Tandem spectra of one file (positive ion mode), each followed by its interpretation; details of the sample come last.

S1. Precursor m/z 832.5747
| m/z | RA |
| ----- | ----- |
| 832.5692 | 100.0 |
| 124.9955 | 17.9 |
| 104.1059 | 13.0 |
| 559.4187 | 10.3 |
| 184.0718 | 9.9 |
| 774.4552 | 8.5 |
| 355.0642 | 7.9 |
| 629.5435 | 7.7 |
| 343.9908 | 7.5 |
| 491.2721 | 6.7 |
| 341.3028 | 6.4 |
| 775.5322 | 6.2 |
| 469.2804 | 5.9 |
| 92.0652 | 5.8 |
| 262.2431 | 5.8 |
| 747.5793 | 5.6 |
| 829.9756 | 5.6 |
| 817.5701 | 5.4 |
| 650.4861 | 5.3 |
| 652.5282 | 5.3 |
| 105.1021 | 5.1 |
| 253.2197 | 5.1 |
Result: Lipid: PC 40:7 (C48H82NO8P, [M+H]+). Elutes at 10.9 min.
Peak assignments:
- 747.5793 C48H77NO5+•
- 652.5282 C42H70NO4+
- 629.5435 C41H73O4+
- 491.2721 C24H44O8P+
- 469.2804 C28H39NO5+•
- 341.3028 C21H41O3+
- 184.0718 C5H15NO4P+
- 104.1059 C5H14NO+

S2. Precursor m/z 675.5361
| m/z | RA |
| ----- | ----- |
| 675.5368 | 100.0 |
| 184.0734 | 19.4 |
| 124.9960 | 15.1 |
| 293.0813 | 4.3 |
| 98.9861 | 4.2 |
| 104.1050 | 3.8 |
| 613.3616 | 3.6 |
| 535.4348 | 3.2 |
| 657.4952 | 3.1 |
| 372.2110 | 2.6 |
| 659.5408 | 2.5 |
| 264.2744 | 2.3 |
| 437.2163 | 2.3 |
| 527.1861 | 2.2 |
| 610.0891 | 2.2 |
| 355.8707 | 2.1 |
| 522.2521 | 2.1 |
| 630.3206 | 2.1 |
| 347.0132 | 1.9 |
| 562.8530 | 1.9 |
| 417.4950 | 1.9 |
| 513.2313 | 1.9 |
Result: Level 3: SM 32:1;O2 | C37H75N2O6P | [M+H]+. Only the total of carbons and double bonds is known. Elutes at 8.9 min.

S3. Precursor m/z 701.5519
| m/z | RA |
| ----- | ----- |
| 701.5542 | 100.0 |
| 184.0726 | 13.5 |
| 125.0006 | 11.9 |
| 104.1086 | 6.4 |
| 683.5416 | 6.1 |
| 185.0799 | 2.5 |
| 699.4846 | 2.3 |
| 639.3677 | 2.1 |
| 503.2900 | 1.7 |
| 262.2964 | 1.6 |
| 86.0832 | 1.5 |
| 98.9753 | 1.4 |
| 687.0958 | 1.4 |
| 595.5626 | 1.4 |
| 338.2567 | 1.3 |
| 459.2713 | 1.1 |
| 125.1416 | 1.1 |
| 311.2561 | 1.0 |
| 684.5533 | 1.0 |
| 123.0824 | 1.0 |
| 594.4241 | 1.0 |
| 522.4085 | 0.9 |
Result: [M+H]+ of SM 34:2;O2, C39H77N2O6P (rule-based lipid annotation). Only the total of carbons and double bonds is known. Elutes at 10.8 min.
Peak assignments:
- 701.5542 C39H78N2O6P+ (precursor)
- 683.5416 C39H76N2O5P+ loss of H2O
- 311.2561 C19H35O3+
- 184.0726 C5H15NO4P+

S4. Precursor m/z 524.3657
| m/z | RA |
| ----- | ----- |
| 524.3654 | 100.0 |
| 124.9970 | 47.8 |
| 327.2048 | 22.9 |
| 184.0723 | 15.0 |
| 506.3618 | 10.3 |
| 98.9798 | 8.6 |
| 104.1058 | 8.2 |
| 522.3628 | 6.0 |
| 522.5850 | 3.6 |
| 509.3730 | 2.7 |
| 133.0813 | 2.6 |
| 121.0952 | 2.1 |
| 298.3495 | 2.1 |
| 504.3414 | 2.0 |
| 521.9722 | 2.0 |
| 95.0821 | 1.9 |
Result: Fragments are those of a lysophosphatidylcholine. Mass fits LPC 18:0, C26H54NO7P, as [M+H]+. Elutes at 10.6 min.
Peak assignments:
- 524.3654 C26H55NO7P+ (precursor)
- 184.0723 C5H15NO4P+
- 104.1058 C5H14NO+

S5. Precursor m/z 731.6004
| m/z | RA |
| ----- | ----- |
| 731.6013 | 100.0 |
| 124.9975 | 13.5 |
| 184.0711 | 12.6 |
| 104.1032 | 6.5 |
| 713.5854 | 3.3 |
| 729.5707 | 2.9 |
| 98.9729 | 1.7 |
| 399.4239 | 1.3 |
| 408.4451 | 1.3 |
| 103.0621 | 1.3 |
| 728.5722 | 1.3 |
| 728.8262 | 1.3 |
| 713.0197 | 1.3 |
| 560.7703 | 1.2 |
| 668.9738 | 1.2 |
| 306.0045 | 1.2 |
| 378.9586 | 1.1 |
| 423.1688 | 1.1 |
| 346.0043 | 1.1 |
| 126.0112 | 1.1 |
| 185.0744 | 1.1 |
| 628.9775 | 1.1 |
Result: sphingomyelin; SM 36:1;O2; C41H83N2O6P; [M+H]+. Sum composition; the individual chains are not resolved. Elutes at 8.7 min.
Peak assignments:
- 731.6013 C41H84N2O6P+ (precursor)
- 184.0711 C5H15NO4P+
- 124.9975 C4HN2O3+

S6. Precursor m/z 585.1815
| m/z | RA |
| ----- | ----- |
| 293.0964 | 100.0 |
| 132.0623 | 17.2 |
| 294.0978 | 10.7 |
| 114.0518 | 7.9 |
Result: The ion is C20H33N4O16+. Class: Carboxylic acids and derivatives. Elutes at 1.6 min.
Peak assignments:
- 293.0964 C10H17N2O8+

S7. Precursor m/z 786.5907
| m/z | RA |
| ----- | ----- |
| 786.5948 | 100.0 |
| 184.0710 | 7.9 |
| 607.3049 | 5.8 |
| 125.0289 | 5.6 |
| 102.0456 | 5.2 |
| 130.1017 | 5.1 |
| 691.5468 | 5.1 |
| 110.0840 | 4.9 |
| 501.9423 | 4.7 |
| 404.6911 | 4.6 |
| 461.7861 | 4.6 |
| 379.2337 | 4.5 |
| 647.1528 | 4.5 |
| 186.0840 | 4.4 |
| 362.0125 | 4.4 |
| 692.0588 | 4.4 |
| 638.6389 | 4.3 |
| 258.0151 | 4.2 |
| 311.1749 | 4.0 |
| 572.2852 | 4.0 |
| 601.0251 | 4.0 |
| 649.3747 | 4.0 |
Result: Fragments are those of a phosphatidylcholine. Mass fits PC 36:2, C44H84NO8P, as [M+H]+. Elutes at 8.1 min.
Peak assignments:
- 786.5948 C44H85NO8P+ (precursor)
- 638.6389 C41H84NO3+
- 379.2337 C21H33NO5+•
- 311.1749 C17H28O3P+
- 258.0151 C9H9NO6P+
- 184.0710 C9H12O4+•

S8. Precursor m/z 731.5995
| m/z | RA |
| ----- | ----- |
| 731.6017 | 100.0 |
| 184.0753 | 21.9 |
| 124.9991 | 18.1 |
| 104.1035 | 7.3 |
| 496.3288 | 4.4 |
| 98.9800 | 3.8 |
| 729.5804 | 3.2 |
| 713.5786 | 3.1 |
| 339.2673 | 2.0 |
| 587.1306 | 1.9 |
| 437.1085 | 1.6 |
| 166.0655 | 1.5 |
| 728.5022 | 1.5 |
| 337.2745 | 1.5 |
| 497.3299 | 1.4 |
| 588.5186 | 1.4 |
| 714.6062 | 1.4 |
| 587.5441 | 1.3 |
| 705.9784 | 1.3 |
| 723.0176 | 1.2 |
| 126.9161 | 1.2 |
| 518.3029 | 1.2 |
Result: The ion is C41H84N2O6P+. Class: Sphingolipids. Elutes at 9.8 min.
Peak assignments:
- 731.6017 C41H84N2O6P+ (precursor)
- 339.2673 C24H35O+
- 184.0753 C12H10NO+
- 124.9991 C2H6O4P+

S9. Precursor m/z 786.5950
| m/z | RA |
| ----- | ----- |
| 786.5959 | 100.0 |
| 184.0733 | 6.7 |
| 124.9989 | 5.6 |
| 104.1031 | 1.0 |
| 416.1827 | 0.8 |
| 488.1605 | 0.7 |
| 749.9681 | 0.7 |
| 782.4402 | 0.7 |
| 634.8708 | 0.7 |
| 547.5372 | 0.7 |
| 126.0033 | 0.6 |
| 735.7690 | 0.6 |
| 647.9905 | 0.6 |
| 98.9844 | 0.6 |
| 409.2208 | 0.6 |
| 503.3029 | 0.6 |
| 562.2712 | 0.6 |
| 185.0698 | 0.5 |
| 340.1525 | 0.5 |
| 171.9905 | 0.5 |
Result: Lipid: PC 36:2 (C44H84NO8P, [M+H]+). Sum composition; the individual chains are not resolved. Elutes at 8.7 min.
Peak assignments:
- 786.5959 C44H85NO8P+ (precursor)
- 184.0733 C5H15NO4P+
- 124.9989 C2H6O4P+
- 98.9844 H4O4P+

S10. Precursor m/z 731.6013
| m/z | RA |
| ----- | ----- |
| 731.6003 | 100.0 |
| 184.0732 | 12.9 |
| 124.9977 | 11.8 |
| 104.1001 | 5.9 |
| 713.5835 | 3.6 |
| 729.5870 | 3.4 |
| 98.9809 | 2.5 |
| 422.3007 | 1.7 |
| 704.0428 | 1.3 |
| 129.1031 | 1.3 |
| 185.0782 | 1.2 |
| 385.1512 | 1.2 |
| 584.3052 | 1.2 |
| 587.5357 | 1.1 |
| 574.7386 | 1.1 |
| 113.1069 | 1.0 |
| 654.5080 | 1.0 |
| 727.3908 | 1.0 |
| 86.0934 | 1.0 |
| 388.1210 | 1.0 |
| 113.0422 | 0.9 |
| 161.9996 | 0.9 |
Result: sphingomyelin; SM 36:1;O2; C41H83N2O6P; [M+H]+. Only the total of carbons and double bonds is known. Elutes at 9.3 min.
Peak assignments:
- 731.6003 C41H84N2O6P+ (precursor)
- 422.3007 C21H45NO5P+
- 184.0732 C5H15NO4P+
- 124.9977 C4HN2O3+
- 113.1069 C6H13N2+

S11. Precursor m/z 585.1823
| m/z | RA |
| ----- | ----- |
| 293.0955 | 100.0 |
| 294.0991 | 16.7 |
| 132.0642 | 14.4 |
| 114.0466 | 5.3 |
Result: The ion is C20H33N4O16+. Elutes at 2.7 min.
Peak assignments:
- 293.0955 C10H17N2O8+
- 132.0642 C5H10NO3+

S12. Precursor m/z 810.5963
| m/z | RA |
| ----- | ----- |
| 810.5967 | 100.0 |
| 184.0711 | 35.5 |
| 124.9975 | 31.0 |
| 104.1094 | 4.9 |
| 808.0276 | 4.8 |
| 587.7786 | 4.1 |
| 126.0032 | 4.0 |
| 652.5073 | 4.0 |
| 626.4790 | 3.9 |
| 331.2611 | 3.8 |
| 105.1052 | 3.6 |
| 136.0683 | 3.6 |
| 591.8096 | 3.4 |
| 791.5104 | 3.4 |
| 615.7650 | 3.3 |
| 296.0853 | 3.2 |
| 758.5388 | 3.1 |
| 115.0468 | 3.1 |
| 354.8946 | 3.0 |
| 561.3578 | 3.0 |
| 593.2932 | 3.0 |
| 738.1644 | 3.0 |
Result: Fragments are those of a phosphatidylcholine. Mass fits PC 38:4, C46H84NO8P, as [M+H]+. Elutes at 8.4 min.
Peak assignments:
- 810.5967 C46H85NO8P+ (precursor)
- 758.5388 C45H77NO6P+ loss of CH8O2
- 331.2611 C22H35O2+
- 184.0711 C5H15NO4P+

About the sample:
Organism or sample type: Homo sapiens
Instrument: micrOTOF-Q II
Study: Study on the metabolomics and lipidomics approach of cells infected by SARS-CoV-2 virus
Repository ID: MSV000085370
